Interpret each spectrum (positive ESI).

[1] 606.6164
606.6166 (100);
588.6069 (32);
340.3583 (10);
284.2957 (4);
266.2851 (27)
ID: Ion formula C40H80NO2+; adduct and structure open. Class: Sphingolipids. tR 518 s.
Assigned peaks: 606.6166 precursor; 588.6069 C40H78NO+ (H2O lost); 340.3583 C22H46NO+; 284.2957 C18H38NO+; 266.2851 C18H36N+

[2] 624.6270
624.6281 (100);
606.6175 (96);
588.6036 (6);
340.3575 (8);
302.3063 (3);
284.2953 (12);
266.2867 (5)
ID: Cer 40:0;O2, C40H81NO3, [M+H]+ (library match). tR 521 s.
Assigned peaks: 624.6281 precursor; 606.6175 C40H80NO2+ (H2O lost); 340.3575 C22H46NO+; 302.3063 C18H40NO2+; 284.2953 C18H38NO+; 266.2867 C18H36N+

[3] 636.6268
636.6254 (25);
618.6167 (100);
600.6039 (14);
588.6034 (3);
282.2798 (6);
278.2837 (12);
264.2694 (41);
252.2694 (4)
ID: Cer 41:1;O2, C41H81NO3, [M+H]+; ceramide by its class-specific fragments. Only the total of carbons and double bonds is known. tR 521 s.
Assigned peaks: 636.6254 precursor; 618.6167 C41H80NO2+ (H2O lost); 282.2798 C18H36NO+; 278.2837 C19H36N+; 264.2694 C18H34N+

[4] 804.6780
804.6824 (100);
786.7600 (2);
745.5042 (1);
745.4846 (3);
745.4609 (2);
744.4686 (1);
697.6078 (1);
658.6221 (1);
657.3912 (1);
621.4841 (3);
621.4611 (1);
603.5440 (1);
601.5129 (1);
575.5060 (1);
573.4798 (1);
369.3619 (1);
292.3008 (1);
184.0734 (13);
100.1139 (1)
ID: ether phosphatidylcholine; PC O-38:0; C46H94NO7P; [M+H]+. Only the total of carbons and double bonds is known. tR 529 s.
Assigned peaks: 804.6824 precursor; 621.4841 C34H70O7P+; 292.3008 C20H38N+; 184.0734 C5H15NO4P+

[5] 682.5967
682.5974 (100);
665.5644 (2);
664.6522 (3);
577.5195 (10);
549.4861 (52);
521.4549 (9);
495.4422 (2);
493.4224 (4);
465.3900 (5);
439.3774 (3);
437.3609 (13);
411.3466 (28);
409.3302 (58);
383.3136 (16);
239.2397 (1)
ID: [M+NH4]+ of TG 38:1, C41H76O6 (rule-based lipid annotation). tR 531 s.
Assigned peaks: 682.5974 precursor; 577.5195 C37H69O4+; 549.4861 C35H65O4+; 521.4549 C33H61O4+; 439.3774 C27H51O4+; 437.3609 C27H49O4+; 411.3466 C25H47O4+; 409.3302 C25H45O4+

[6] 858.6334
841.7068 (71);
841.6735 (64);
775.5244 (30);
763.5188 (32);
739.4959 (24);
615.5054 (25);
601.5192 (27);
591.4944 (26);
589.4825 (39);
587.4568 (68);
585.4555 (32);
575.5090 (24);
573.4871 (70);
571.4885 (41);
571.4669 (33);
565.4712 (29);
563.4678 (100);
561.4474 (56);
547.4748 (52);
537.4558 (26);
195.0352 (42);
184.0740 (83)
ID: Level 4: C51H89NO7P+. tR 532 s.
Assigned peaks: 601.5192 C39H69O4+; 573.4871 C37H65O4+; 547.4748 C35H63O4+; 184.0740 C5H15NO4P+

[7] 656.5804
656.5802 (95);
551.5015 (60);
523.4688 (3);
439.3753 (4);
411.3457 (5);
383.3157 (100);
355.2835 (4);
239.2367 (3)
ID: Likely formula C39H74O6 ([M+NH4]+, ion C39H78NO6+). tR 533 s.
Assigned peaks: 656.5802 precursor; 551.5015 C35H67O4+; 411.3457 C25H47O4+; 383.3157 C23H43O4+

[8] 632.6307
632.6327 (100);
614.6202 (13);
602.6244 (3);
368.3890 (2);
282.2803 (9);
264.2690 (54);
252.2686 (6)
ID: Ion formula C42H82NO2+; adduct and structure open. tR 536 s.
Assigned peaks: 632.6327 precursor; 602.6244 C41H80NO+ (CH2O lost); 282.2803 C18H36NO+; 264.2690 C18H34N+; 252.2686 C17H34N+

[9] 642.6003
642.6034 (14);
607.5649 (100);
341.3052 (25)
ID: [M+NH4]+ of DG 18:0_18:0, C39H76O5 (rule-based lipid annotation). The spectrum gives chain length, not branching or attachment site. tR 536 s.
Assigned peaks: 642.6034 precursor; 607.5649 C39H75O4+ (H2O + NH3 lost); 341.3052 C21H41O3+

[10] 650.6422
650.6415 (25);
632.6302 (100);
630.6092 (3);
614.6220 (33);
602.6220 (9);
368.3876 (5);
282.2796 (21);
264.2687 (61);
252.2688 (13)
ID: Head-group and chain ions give ceramide: Cer 18:1;O2/24:0, C42H83NO3, [M+H]+. tR 536 s.
Assigned peaks: 650.6415 precursor; 614.6220 C42H80NO+ (2 H2O lost); 602.6220 C41H80NO+ (CH4O2 lost); 368.3876 C24H50NO+; 282.2796 C18H36NO+; 264.2687 C18H34N+; 252.2688 C17H34N+

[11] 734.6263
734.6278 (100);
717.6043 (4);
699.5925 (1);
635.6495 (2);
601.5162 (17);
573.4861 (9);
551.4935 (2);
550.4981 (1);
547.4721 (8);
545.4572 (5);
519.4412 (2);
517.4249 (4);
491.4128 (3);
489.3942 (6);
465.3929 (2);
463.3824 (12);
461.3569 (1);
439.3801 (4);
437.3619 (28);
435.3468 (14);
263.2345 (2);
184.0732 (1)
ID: [M+NH4]+ of TG 42:3, C45H80O6 (rule-based lipid annotation). tR 541 s.
Assigned peaks: 734.6278 precursor; 717.6043 C45H81O6+ (NH3 lost); 699.5925 C45H79O5+ (H2O + NH3 lost); 573.4861 C37H65O4+; 547.4721 C35H63O4+; 545.4572 C35H61O4+; 519.4412 C33H59O4+; 517.4249 C33H57O4+; 491.4128 C31H55O4+; 489.3942 C31H53O4+; 465.3929 C29H53O4+; 463.3824 C29H51O4+; 439.3801 C27H51O4+; 437.3619 C27H49O4+; 435.3468 C27H47O4+

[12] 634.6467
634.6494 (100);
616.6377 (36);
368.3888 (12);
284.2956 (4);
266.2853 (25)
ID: Ion formula C42H84NO2+; adduct and structure open. tR 546 s.
Assigned peaks: 634.6494 precursor; 616.6377 C42H82NO+ (H2O lost); 368.3888 C24H50NO+; 284.2956 C18H38NO+; 266.2853 C18H36N+

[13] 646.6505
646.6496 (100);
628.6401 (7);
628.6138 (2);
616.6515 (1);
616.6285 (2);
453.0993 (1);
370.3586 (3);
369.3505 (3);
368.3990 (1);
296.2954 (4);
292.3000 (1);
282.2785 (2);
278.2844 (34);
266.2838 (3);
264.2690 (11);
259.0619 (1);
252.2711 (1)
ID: Ion formula C43H84NO2+; adduct and structure open. tR 546 s.
Assigned peaks: 646.6496 precursor; 628.6401 C43H82NO+ (H2O lost); 296.2954 C19H38NO+; 282.2785 C18H36NO+; 278.2844 C19H36N+; 266.2838 C18H36N+; 264.2690 C18H34N+

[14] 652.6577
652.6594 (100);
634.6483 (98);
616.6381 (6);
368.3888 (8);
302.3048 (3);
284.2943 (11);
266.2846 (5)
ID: [M+H]+ of Cer 42:0;O2, C42H85NO3; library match, given at the level the spectrum supports. tR 547 s.
Assigned peaks: 652.6594 precursor; 634.6483 C42H84NO2+ (H2O lost); 616.6381 C42H82NO+ (2 H2O lost); 368.3888 C24H50NO+; 302.3048 C18H40NO2+; 284.2943 C18H38NO+; 266.2846 C18H36N+

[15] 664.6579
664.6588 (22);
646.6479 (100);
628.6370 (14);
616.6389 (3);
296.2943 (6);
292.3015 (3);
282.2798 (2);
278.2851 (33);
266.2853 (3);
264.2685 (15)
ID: Ion formula C43H86NO3+; adduct and structure open. tR 547 s.
Assigned peaks: 664.6588 precursor; 646.6479 C43H84NO2+ (H2O lost); 628.6370 C43H82NO+ (2 H2O lost); 296.2943 C19H38NO+; 278.2851 C19H36N+; 264.2685 C18H34N+

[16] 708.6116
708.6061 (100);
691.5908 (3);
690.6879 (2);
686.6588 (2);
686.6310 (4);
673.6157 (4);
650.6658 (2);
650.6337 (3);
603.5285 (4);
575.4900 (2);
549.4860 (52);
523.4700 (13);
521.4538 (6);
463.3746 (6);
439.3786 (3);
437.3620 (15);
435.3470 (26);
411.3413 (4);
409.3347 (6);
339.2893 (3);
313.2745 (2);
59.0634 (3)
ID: Lipid: TG 40:2 (C43H78O6, [M+NH4]+). tR 547 s.
Assigned peaks: 691.5908 C43H79O6+ (NH3 lost); 549.4860 C35H65O4+; 523.4700 C33H63O4+; 439.3786 C27H51O4+; 437.3620 C27H49O4+; 435.3470 C27H47O4+; 409.3347 C25H45O4+; 339.2893 C21H39O3+; 313.2745 C19H37O3+

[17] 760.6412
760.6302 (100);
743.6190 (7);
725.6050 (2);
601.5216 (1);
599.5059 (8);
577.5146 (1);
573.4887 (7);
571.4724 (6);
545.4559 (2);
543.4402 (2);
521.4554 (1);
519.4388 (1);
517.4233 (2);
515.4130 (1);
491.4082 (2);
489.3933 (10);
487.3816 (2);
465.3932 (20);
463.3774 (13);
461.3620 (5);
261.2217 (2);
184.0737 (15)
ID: Level 3: TG 44:4 | C47H82O6 | [M+NH4]+. tR 547 s.
Assigned peaks: 743.6190 C47H83O6+ (NH3 lost); 725.6050 C47H81O5+ (H2O + NH3 lost); 601.5216 C39H69O4+; 599.5059 C39H67O4+; 573.4887 C37H65O4+; 571.4724 C37H63O4+; 545.4559 C35H61O4+; 543.4402 C35H59O4+; 521.4554 C33H61O4+; 519.4388 C33H59O4+; 517.4233 C33H57O4+; 515.4130 C33H55O4+; 491.4082 C31H55O4+; 489.3933 C31H53O4+; 487.3816 C31H51O4+; 465.3932 C29H53O4+; 463.3774 C29H51O4+; 461.3620 C29H49O4+; 261.2217 C18H29O+

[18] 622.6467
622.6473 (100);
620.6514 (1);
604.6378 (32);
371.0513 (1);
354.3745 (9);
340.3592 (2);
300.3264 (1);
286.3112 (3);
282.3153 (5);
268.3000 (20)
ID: Likely formula C41H83NO2 ([M+H]+, ion C41H84NO2+). tR 549 s.
Assigned peaks: 622.6473 precursor; 604.6378 C41H82NO+ (H2O lost); 354.3745 C23H48NO+; 340.3592 C22H46NO+; 286.3112 C18H40NO+; 282.3153 C19H40N+; 268.3000 C18H38N+
Ranked candidates for C41H83NO2 [M+H]+: CCCCCCCCCCCCCCCCCCCCCCC(=O)NC(C)C(O)CCCCCCCCCCCCCCC (in silico): 19%; not listed: 81%

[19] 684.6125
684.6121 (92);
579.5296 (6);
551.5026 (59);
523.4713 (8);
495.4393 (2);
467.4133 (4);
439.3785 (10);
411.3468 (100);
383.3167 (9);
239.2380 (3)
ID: Level 3: TG 38:0 | C41H78O6 | [M+NH4]+. tR 554 s.
Assigned peaks: 684.6121 precursor; 551.5026 C35H67O4+; 523.4713 C33H63O4+; 467.4133 C29H55O4+; 439.3785 C27H51O4+; 411.3468 C25H47O4+; 383.3167 C23H43O4+

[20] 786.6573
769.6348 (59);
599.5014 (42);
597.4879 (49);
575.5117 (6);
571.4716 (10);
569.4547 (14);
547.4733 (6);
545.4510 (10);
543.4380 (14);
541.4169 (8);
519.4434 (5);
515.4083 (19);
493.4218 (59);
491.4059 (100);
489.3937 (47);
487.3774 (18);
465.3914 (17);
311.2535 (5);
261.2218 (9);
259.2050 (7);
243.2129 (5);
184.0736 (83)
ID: [M+NH4]+ of TG 46:5, C49H84O6 (rule-based lipid annotation). tR 555 s.
Assigned peaks: 769.6348 C49H85O6+ (NH3 lost); 599.5014 C39H67O4+; 597.4879 C39H65O4+; 571.4716 C37H63O4+; 569.4547 C37H61O4+; 547.4733 C35H63O4+; 519.4434 C33H59O4+; 515.4083 C33H55O4+; 489.3937 C31H53O4+; 487.3774 C31H51O4+; 261.2218 C18H29O+; 259.2050 C18H27O+; 243.2129 C18H27+

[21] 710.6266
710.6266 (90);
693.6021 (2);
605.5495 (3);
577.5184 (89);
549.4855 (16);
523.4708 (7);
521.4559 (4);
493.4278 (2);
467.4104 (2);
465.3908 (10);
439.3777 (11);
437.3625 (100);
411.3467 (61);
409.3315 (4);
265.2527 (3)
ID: triacylglycerol; TG 40:1; C43H80O6; [M+NH4]+. tR 557 s.
Assigned peaks: 710.6266 precursor; 577.5184 C37H69O4+; 549.4855 C35H65O4+; 523.4708 C33H63O4+; 521.4559 C33H61O4+; 439.3777 C27H51O4+; 437.3625 C27H49O4+; 411.3467 C25H47O4+

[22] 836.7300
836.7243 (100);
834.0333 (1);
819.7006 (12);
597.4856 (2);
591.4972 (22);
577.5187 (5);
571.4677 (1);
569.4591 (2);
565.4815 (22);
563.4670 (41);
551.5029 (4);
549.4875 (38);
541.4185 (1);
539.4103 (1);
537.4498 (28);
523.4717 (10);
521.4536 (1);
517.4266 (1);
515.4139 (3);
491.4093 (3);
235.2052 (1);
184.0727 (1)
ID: The ion is best explained as C51H98NO7+. tR 558 s.
Assigned peaks: 591.4972 C37H67O5+; 577.5187 C37H69O4+; 565.4815 C35H65O5+; 563.4670 C35H63O5+; 551.5029 C35H67O4+; 549.4875 C35H65O4+; 537.4498 C33H61O5+; 523.4717 C33H63O4+; 491.4093 C31H55O4+

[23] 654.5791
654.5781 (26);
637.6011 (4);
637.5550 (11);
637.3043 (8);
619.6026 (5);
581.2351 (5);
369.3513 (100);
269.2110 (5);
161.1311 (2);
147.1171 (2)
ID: Likely formula C43H72O3 ([M+NH4]+, ion C43H76NO3+). tR 563 s.
Assigned peaks: 654.5781 precursor; 637.5550 C43H73O3+ (NH3 lost); 369.3513 C27H45+; 269.2110 C16H29O3+

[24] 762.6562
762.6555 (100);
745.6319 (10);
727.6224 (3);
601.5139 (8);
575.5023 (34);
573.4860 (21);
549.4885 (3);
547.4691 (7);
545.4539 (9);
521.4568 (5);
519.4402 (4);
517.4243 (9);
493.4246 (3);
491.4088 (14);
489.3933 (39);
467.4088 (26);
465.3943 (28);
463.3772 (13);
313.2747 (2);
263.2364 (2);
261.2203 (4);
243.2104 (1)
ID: [M+NH4]+ of TG 44:3, C47H84O6 (rule-based lipid annotation). tR 565 s.
Assigned peaks: 762.6555 precursor; 745.6319 C47H85O6+ (NH3 lost); 727.6224 C47H83O5+ (H2O + NH3 lost); 575.5023 C37H67O4+; 573.4860 C37H65O4+; 549.4885 C35H65O4+; 521.4568 C33H61O4+; 519.4402 C33H59O4+; 517.4243 C33H57O4+; 493.4246 C31H57O4+; 491.4088 C31H55O4+; 489.3933 C31H53O4+; 467.4088 C29H55O4+; 465.3943 C29H53O4+; 463.3772 C29H51O4+; 313.2747 C19H37O3+; 263.2364 C18H31O+; 261.2203 C18H29O+

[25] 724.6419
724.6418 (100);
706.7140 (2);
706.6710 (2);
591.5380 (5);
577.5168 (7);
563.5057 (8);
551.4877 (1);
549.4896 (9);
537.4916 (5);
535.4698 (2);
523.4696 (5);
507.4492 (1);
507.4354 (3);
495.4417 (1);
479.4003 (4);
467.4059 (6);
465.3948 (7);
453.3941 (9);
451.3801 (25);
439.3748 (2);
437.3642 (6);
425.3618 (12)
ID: Level 3: TG 41:1 | C44H82O6 | [M+NH4]+. tR 567 s.
Assigned peaks: 724.6418 precursor; 591.5380 C38H71O4+; 577.5168 C37H69O4+; 563.5057 C36H67O4+; 549.4896 C35H65O4+; 537.4916 C34H65O4+; 535.4698 C34H63O4+; 495.4417 C31H59O4+; 479.4003 C29H53NO4+•; 465.3948 C29H53O4+; 453.3941 C28H53O4+; 451.3801 C28H51O4+; 437.3642 C27H49O4+; 425.3618 C26H49O4+

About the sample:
Sample origin: Homo sapiens
Method: QTOF positive mode
Material: blood plasma
Time: about 3 weeks, before tenth ECT
Clinical group: treatment-resistant depression
Treatment: electroconvulsive therapy
Study: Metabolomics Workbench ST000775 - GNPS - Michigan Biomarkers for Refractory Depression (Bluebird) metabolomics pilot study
